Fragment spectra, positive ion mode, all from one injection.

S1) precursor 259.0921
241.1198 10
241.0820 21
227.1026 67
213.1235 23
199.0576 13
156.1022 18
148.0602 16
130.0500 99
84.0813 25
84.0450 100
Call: Level 4: C10H14N2O6 | [M+H]+. Eluted at 52 s.
Fragment ions: 84.0450 C4H6NO+; 84.0813 C5H10N+; 130.0500 C5H8NO3+; 148.0602 C5H10NO4+; 156.1022 C8H14NO2+; 241.0820 C10H13N2O5+ (H2O lost)

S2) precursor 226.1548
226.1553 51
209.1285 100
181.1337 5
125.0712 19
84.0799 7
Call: C11H20N3O2+; most likely C11H19N3O2 as [M+H]+. No structure assigned. Eluted at 55 s.
Fragment ions: 125.0712 C6H9N2O+; 181.1337 C10H17N2O+ (CH3NO lost); 209.1285 C11H17N2O2+ (NH3 lost); 226.1553 C11H20N3O2+ (precursor)
Candidates for C11H19N3O2 [M+H]+, with the chance of each: NCCCCC1NC(=O)C2CCCN2C1=O 40%; something else 60%

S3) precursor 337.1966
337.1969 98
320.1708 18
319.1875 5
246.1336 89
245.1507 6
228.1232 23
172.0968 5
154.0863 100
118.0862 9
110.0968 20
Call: Level 4: C14H28N2O7 | [M+H]+. Eluted at 55 s.
Fragment ions: 110.0968 C7H12N+; 118.0862 C5H12NO2+; 154.0863 C8H12NO2+; 172.0968 C8H14NO3+; 228.1232 C11H18NO4+; 245.1507 C11H21N2O4+ (C3H8O3 lost); 246.1336 C11H20NO5+ (C3H9NO2 lost); 319.1875 C14H27N2O6+ (H2O lost); 320.1708 C14H26NO7+ (NH3 lost); 337.1969 C14H29N2O7+ (precursor)

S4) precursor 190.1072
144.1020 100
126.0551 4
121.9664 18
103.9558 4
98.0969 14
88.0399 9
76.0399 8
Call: Ion formula C8H16NO4+; adduct and structure open. Class: Carboxylic acids and derivatives. Eluted at 56 s.
Fragment ions: 76.0399 C2H6NO2+; 88.0399 C3H6NO2+; 98.0969 C6H12N+ (C2H4O4 lost); 126.0551 C6H8NO2+ (C2H8O2 lost); 144.1020 C7H14NO2+ (CH2O2 lost)

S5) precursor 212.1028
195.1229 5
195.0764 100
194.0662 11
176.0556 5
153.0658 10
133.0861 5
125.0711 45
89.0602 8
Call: C9H14N3O3+; most likely C9H13N3O3 as [M+H]+. No structure assigned. Class: Carboxylic acids and derivatives. Eluted at 57 s.
Fragment ions: 89.0602 C4H9O2+; 125.0711 C6H9N2O+ (C3H5NO2 lost); 153.0658 C7H9N2O2+ (C2H5NO lost); 195.0764 C9H11N2O3+ (NH3 lost)
Candidates for C9H13N3O3 [M+H]+, with the chance of each: NC(=O)CC1NC(=O)C2CCCN2C1=O (in silico) 21%; something else 79%

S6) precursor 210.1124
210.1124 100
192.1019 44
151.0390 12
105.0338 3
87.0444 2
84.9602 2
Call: Ion formula C11H16NO3+; adduct and structure open. Eluted at 57 s.
Fragment ions: 87.0444 C4H7O2+; 105.0338 C7H5O+; 151.0390 C8H7O3+ (C3H9N lost); 192.1019 C11H14NO2+ (H2O lost); 210.1124 C11H16NO3+ (precursor)

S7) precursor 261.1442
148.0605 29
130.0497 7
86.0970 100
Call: Putatively Leu-Glu (C11H20N2O5, [M+H]+): CC(C)CC(N)C(=O)NC(CCC(=O)O)C(=O)O Alternative with the same formula: Isoleucylglutamate (CCC(C)C(N)C(=O)NC(CCC(=O)O)C(=O)O). Eluted at 60 s.
Fragment ions: 86.0970 C5H12N+; 130.0497 C5H8NO3+; 148.0605 C5H10NO4+

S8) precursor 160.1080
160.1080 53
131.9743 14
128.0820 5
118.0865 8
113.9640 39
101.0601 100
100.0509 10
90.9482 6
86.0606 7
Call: C6H14N3O2+; most likely C6H13N3O2 as [M+H]+. No structure assigned. Eluted at 61 s.
Fragment ions: 86.0606 C4H8NO+ (C2H6N2O lost); 100.0509 C3H6N3O+ (C3H8O lost); 101.0601 C5H9O2+ (CH5N3 lost); 118.0865 C5H12NO2+ (CH2N2 lost); 128.0820 C5H10N3O+ (CH4O lost); 160.1080 C6H14N3O2+ (precursor)
Candidates for C6H13N3O2 [M+H]+, with the chance of each: Guanidinobutyric acid methyl ester, COC(=O)CCCNC(=N)N 37%; delta-guanidinovaleric acid, N=C(N)NCCCCC(=O)O 7%; something else 56%

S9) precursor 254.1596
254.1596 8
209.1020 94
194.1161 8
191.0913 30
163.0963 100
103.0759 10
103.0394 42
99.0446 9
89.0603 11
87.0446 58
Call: Ion formula C10H24NO6+; adduct and structure open. Eluted at 110 s.
Fragment ions: 87.0446 C4H7O2+; 89.0603 C4H9O2+; 99.0446 C5H7O2+; 103.0394 C4H7O3+; 103.0759 C5H11O2+; 163.0963 C7H15O4+ (C3H9NO2 lost); 191.0913 C8H15O5+ (C2H9NO lost); 209.1020 C8H17O6+ (C2H7N lost); 254.1596 C10H24NO6+ (precursor)

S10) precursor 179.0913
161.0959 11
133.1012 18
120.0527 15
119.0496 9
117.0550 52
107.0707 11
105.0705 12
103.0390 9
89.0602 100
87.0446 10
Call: C7H15O5+; most likely C7H14O5 as [M+H]+. No structure assigned. Eluted at 118 s.
Fragment ions: 87.0446 C4H7O2+ (C3H8O3 lost); 89.0602 C4H9O2+ (C3H6O3 lost); 103.0390 C4H7O3+ (C3H8O2 lost); 107.0707 C4H11O3+ (C3H4O2 lost); 117.0550 C5H9O3+ (C2H6O2 lost)

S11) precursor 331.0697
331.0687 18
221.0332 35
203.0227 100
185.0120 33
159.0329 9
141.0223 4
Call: No annotation. Eluted at 137 s.

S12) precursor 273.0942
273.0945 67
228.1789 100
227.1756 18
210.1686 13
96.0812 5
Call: Unknown. Eluted at 141 s.

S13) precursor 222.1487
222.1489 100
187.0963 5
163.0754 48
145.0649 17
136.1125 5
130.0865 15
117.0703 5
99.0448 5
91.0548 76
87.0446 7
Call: Ion formula C13H20NO2+; adduct and structure open. Eluted at 143 s.
Fragment ions: 87.0446 C4H7O2+; 91.0548 C7H7+; 99.0448 C5H7O2+; 117.0703 C9H9+; 130.0865 C6H12NO2+ (C7H8 lost); 136.1125 C9H14N+ (C4H6O2 lost); 145.0649 C10H9O+ (C3H11NO lost); 163.0754 C10H11O2+ (C3H9N lost); 222.1489 C13H20NO2+ (precursor)

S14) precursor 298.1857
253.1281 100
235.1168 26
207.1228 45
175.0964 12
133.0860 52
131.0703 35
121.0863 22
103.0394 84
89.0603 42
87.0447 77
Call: C12H28NO7+; most likely C12H24O7 as [M+NH4]+. No structure assigned. Eluted at 147 s.
Fragment ions: 87.0447 C4H7O2+; 89.0603 C4H9O2+; 103.0394 C4H7O3+; 121.0863 C5H13O3+; 131.0703 C6H11O3+; 133.0860 C6H13O3+; 207.1228 C9H19O5+ (C3H9NO2 lost); 253.1281 C10H21O7+ (C2H7N lost)
Candidates for C12H24O7 [M+NH4]+, with the chance of each: CCOC(=O)COCCOCCOCCOCCO 48%; something else 52%

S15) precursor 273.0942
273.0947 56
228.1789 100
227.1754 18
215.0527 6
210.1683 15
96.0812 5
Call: Unassigned. Eluted at 149 s.

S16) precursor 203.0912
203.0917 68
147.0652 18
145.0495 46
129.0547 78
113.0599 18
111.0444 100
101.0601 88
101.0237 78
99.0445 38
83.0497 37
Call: Ion formula C9H15O5+; adduct and structure open. Eluted at 151 s.
Fragment ions: 83.0497 C5H7O+; 99.0445 C5H7O2+; 101.0237 C4H5O3+; 101.0601 C5H9O2+; 111.0444 C6H7O2+ (C3H8O3 lost); 113.0599 C6H9O2+ (C3H6O3 lost); 129.0547 C6H9O3+ (C3H6O2 lost); 145.0495 C6H9O4+ (C3H6O lost); 147.0652 C6H11O4+ (C3H4O lost); 203.0917 C9H15O5+ (precursor)

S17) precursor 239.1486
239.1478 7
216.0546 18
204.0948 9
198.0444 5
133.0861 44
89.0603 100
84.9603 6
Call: Ion formula C10H23O6+; adduct and structure open. May be an in-source fragment. Eluted at 151 s.
Fragment ions: 89.0603 C4H9O2+; 133.0861 C6H13O3+; 239.1478 C10H23O6+ (precursor)

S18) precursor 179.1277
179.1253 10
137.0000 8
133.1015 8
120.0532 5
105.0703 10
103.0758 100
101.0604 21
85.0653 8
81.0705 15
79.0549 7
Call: C8H19O4+; most likely C8H18O4 as [M+H]+. No structure assigned. Eluted at 157 s.
Fragment ions: 79.0549 C6H7+; 81.0705 C6H9+ (C2H10O4 lost); 85.0653 C5H9O+ (C3H10O3 lost); 101.0604 C5H9O2+ (C3H10O2 lost); 103.0758 C5H11O2+ (C3H8O2 lost)
Candidates for C8H18O4 [M+H]+, with the chance of each: 2-(2-(2-ethoxyethoxy)ethoxy)ethanol, COCCOCCOCCOC 12%; something else 88%

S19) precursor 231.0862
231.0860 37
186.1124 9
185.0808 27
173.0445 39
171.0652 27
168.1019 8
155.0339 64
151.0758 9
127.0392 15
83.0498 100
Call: C10H15O6+; most likely C10H14O6 as [M+H]+. No structure assigned. Eluted at 158 s.
Fragment ions: 83.0498 C5H7O+; 127.0392 C6H7O3+; 151.0758 C9H11O2+ (CH4O4 lost); 155.0339 C7H7O4+ (C3H8O2 lost); 171.0652 C8H11O4+ (C2H4O2 lost); 173.0445 C7H9O5+ (C3H6O lost); 185.0808 C9H13O4+ (CH2O2 lost); 231.0860 C10H15O6+ (precursor)

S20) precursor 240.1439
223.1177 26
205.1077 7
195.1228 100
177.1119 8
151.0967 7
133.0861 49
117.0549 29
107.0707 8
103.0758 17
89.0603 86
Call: Ion formula C9H22NO6+; adduct and structure open. Eluted at 163 s.
Fragment ions: 89.0603 C4H9O2+; 103.0758 C5H11O2+; 107.0707 C4H11O3+; 117.0549 C5H9O3+; 133.0861 C6H13O3+; 151.0967 C6H15O4+ (C3H7NO2 lost); 177.1119 C8H17O4+ (CH5NO2 lost); 195.1228 C8H19O5+ (CH3NO lost); 205.1077 C9H17O5+ (H2O + NH3 lost); 223.1177 C9H19O6+ (NH3 lost)

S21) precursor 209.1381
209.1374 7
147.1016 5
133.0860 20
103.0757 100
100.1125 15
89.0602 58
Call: Ion formula C9H21O5+; adduct and structure open. Eluted at 167 s.
Fragment ions: 89.0602 C4H9O2+; 103.0757 C5H11O2+; 133.0860 C6H13O3+ (C3H8O2 lost); 147.1016 C7H15O3+ (C2H6O2 lost); 209.1374 C9H21O5+ (precursor)

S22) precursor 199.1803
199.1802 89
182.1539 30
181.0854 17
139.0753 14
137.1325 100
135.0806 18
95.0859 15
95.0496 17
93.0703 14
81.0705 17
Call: Ion formula C11H23N2O+; adduct and structure open. Eluted at 170 s.
Fragment ions: 81.0705 C6H9+; 93.0703 C7H9+; 95.0496 C6H7O+; 95.0859 C7H11+; 137.1325 C10H17+ (CH6N2O lost); 182.1539 C11H20NO+ (NH3 lost); 199.1802 C11H23N2O+ (precursor)

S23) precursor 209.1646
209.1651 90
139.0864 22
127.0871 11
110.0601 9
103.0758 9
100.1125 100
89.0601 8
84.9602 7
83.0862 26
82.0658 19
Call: Ion formula C12H21N2O+; adduct and structure open. Eluted at 173 s.
Fragment ions: 82.0658 C5H8N+; 83.0862 C6H11+; 100.1125 C6H14N+; 110.0601 C6H8NO+ (C6H13N lost); 127.0871 C6H11N2O+ (C6H10 lost); 139.0864 C7H11N2O+ (C5H10 lost); 209.1651 C12H21N2O+ (precursor)

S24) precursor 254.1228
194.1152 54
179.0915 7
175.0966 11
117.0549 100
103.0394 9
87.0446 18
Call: C9H20NO7+; most likely C9H16O7 as [M+NH4]+. No structure assigned. Eluted at 177 s.
Fragment ions: 87.0446 C4H7O2+; 103.0394 C4H7O3+; 117.0549 C5H9O3+; 175.0966 C8H15O4+ (CH5NO3 lost); 179.0915 C7H15O5+ (C2H5NO2 lost)

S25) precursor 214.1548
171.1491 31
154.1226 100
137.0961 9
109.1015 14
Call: C10H20N3O2+; most likely C10H19N3O2 as [M+H]+. No structure assigned. Eluted at 180 s.
Fragment ions: 109.1015 C8H13+; 137.0961 C9H13O+ (CH7N3O lost); 154.1226 C9H16NO+ (CH4N2O lost); 171.1491 C9H19N2O+ (HNCO lost)
Candidates for C10H19N3O2 [M+H]+, with the chance of each: 6-[(4S,5R)-5-methyl-2-oxoimidazolidin-4-yl]hexanamide, CC1NC(=O)NC1CCCCCC(N)=O 10%; something else 90%

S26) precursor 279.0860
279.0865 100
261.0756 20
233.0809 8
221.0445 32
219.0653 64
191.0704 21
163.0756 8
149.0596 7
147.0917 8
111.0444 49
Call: Ion formula C14H15O6+; adduct and structure open. Eluted at 183 s.
Fragment ions: 111.0444 C6H7O2+; 149.0596 C9H9O2+; 163.0756 C10H11O2+; 191.0704 C11H11O3+ (C3H4O3 lost); 219.0653 C12H11O4+ (C2H4O2 lost); 221.0445 C11H9O5+ (C3H6O lost); 233.0809 C13H13O4+ (CH2O2 lost); 261.0756 C14H13O5+ (H2O lost); 279.0865 C14H15O6+ (precursor)

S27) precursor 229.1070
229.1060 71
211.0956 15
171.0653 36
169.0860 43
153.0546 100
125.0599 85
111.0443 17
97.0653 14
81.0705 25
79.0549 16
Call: No confident match or formula. Eluted at 184 s.

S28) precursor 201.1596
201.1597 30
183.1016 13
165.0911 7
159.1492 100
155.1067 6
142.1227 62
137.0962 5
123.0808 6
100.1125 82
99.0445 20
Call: Level 3: C10H20N2O2 | [M+H]+ | N,n'-diacetyl-1,6-diaminohexane or isomer | CC(=O)NCCCCCCNC(C)=O. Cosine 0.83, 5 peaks. Eluted at 184 s.
Fragment ions: 100.1125 C6H14N+; 142.1227 C8H16NO+ (C2H5NO lost); 159.1492 C8H19N2O+ (C2H2O lost); 201.1597 C10H21N2O2+ (precursor)

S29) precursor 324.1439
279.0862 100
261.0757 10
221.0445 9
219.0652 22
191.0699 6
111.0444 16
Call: Ion formula probably C16H22NO6+. Eluted at 188 s.
Fragment ions: 111.0444 C6H7O2+; 191.0699 C11H11O3+; 219.0652 C12H11O4+; 221.0445 C11H9O5+; 261.0757 C14H13O5+ (C2H9NO lost); 279.0862 C14H15O6+ (C2H7N lost)

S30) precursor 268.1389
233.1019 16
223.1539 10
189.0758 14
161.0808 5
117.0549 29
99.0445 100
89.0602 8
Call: C10H22NO7+; most likely C10H18O7 as [M+NH4]+. No structure assigned. Eluted at 188 s.
Fragment ions: 89.0602 C4H9O2+; 99.0445 C5H7O2+; 117.0549 C5H9O3+; 161.0808 C7H13O4+; 189.0758 C8H13O5+ (C2H9NO2 lost); 233.1019 C10H17O6+ (H2O + NH3 lost)
Candidates for C10H18O7 [M+NH4]+, with the chance of each: O=C(CCOCCC(=O)OCCO)OCCO 17%; 3-[2-[2-(2-carboxyethoxy)ethoxy]ethoxy]propanoic acid, O=C(O)CCOCCOCCOCCC(=O)O 9%; something else 74%

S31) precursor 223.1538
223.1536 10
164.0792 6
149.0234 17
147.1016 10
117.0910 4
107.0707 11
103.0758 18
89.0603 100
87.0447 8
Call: C10H23O5+; most likely C10H22O5 as [M+H]+. No structure assigned. Eluted at 190 s.
Fragment ions: 87.0447 C4H7O2+; 89.0603 C4H9O2+; 103.0758 C5H11O2+; 107.0707 C4H11O3+; 117.0910 C6H13O2+; 147.1016 C7H15O3+ (C3H8O2 lost); 223.1536 C10H23O5+ (precursor)
Candidates for C10H22O5 [M+H]+, with the chance of each: CC(O)COC(C)COCCOCCO (in silico) 8%; 2-[2-[2-(2-hydroxyethoxy)ethoxy]propoxy]propan-1-ol, CC(CO)OCC(C)OCCOCCO 5%; CC(O)COCC(C)OCCOCCO (in silico) 4%; something else 83%

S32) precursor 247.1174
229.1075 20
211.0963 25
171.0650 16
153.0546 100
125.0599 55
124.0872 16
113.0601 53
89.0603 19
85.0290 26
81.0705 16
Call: Ion formula C11H19O6+; adduct and structure open. Eluted at 190 s.
Fragment ions: 81.0705 C6H9+; 85.0290 C4H5O2+; 89.0603 C4H9O2+; 113.0601 C6H9O2+; 125.0599 C7H9O2+; 153.0546 C8H9O3+ (C3H10O3 lost); 171.0650 C8H11O4+ (C3H8O2 lost); 211.0963 C11H15O4+ (2 H2O lost); 229.1075 C11H17O5+ (H2O lost)

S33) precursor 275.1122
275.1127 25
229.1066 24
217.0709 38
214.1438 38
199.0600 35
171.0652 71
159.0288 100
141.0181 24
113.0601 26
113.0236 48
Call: Ion formula C12H19O7+; adduct and structure open. Eluted at 191 s.
Fragment ions: 113.0236 C5H5O3+; 113.0601 C6H9O2+; 141.0181 C6H5O4+; 159.0288 C6H7O5+; 171.0652 C8H11O4+; 199.0600 C9H11O5+ (C3H8O2 lost); 217.0709 C9H13O6+ (C3H6O lost); 229.1066 C11H17O5+ (CH2O2 lost); 275.1127 C12H19O7+ (precursor)

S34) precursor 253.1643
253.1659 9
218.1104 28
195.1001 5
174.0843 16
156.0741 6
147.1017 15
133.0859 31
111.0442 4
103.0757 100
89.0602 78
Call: C11H25O6+; most likely C11H24O6 as [M+H]+. No structure assigned. Class: Organooxygen compounds. Eluted at 197 s.
Fragment ions: 89.0602 C4H9O2+; 103.0757 C5H11O2+; 111.0442 C6H7O2+; 133.0859 C6H13O3+; 147.1017 C7H15O3+; 253.1659 C11H25O6+ (precursor)
Candidates for C11H24O6 [M+H]+, with the chance of each: 2,5,8,11,14-Pentaoxahexadecan-16-ol, COCCOCCOCCOCCOCCO 16%; something else 84%

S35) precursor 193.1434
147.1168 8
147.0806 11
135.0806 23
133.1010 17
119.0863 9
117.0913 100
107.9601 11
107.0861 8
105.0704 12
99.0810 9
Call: C9H21O4+; most likely C9H20O4 as [M+H]+. No structure assigned. Eluted at 200 s.
Fragment ions: 99.0810 C6H11O+ (C3H10O3 lost); 105.0704 C8H9+ (CH12O4 lost); 107.0861 C8H11+ (CH10O4 lost); 117.0913 C6H13O2+ (C3H8O2 lost)

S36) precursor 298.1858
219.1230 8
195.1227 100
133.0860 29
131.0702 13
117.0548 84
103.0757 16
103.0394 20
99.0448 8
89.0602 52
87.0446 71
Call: C12H28NO7+; most likely C12H24O7 as [M+NH4]+. No structure assigned. Eluted at 200 s.
Fragment ions: 87.0446 C4H7O2+; 89.0602 C4H9O2+; 99.0448 C5H7O2+; 103.0394 C4H7O3+; 103.0757 C5H11O2+; 117.0548 C5H9O3+; 131.0702 C6H11O3+; 133.0860 C6H13O3+; 195.1227 C8H19O5+; 219.1230 C10H19O5+ (C2H9NO2 lost)
Candidates for C12H24O7 [M+NH4]+, with the chance of each: O=CCOCCOCCOCCOCCOCCO 20%; COC(=O)CCOCCOCCOCCOCCO 3%; OCCOCCOCCOCCOCC1OCCO1 (in silico) 3%; something else 74%

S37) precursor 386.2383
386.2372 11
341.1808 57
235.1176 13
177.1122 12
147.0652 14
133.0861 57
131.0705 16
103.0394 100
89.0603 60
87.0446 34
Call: C16H36NO9+; most likely C16H32O9 as [M+NH4]+. No structure assigned. Eluted at 202 s.
Fragment ions: 87.0446 C4H7O2+; 89.0603 C4H9O2+; 103.0394 C4H7O3+; 131.0705 C6H11O3+; 133.0861 C6H13O3+; 147.0652 C6H11O4+; 177.1122 C8H17O4+; 341.1808 C14H29O9+ (C2H7N lost); 386.2372 C16H36NO9+ (precursor)
Candidates for C16H32O9 [M+NH4]+, with the chance of each: CCOC(=O)COCCOCCOCCOCCOCCOCCO 14%; something else 86%

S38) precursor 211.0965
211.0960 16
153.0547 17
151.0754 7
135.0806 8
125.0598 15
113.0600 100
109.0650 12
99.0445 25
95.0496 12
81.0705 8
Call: Ion formula C11H15O4+; adduct and structure open. Eluted at 205 s.
Fragment ions: 81.0705 C6H9+; 95.0496 C6H7O+; 99.0445 C5H7O2+; 109.0650 C7H9O+; 113.0600 C6H9O2+ (C5H6O2 lost); 125.0598 C7H9O2+ (C4H6O2 lost); 135.0806 C9H11O+ (C2H4O3 lost); 151.0754 C9H11O2+ (C2H4O2 lost); 153.0547 C8H9O3+ (C3H6O lost); 211.0960 C11H15O4+ (precursor)

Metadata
Instrument: Q Exactive
Method: C18 reverse phase, Q Exactive
Run type: blank
Title: DOM samples from Aruba 2019
Repository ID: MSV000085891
